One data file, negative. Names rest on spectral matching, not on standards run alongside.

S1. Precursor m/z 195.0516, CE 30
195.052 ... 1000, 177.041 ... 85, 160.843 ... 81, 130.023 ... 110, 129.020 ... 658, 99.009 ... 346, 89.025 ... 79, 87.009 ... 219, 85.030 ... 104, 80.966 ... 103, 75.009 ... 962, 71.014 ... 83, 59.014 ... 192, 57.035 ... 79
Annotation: [M-H]- of C6H12O7. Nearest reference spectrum Gluconic acid, O=C(O)C(O)C(O)C(O)C(O)CO; the fit is partial, so an isomer is as likely. tR 45 s.

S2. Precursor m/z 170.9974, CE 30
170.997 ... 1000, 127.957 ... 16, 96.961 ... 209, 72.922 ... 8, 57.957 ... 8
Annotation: The ion is C3H7O6S-. tR 45 s.

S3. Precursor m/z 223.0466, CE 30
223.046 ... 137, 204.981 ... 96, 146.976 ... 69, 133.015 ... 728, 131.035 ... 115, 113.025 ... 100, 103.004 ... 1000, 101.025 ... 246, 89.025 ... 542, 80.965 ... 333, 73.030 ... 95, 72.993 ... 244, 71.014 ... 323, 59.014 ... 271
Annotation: The ion is C7H11O8-. tR 45 s.

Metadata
Mass spectrometer: Thermo Orbitrap Exploris 120
Method: negative ion mode
Material: sterilized milk culture
Group: thermophile
Strain: isolate FR1
Treatment: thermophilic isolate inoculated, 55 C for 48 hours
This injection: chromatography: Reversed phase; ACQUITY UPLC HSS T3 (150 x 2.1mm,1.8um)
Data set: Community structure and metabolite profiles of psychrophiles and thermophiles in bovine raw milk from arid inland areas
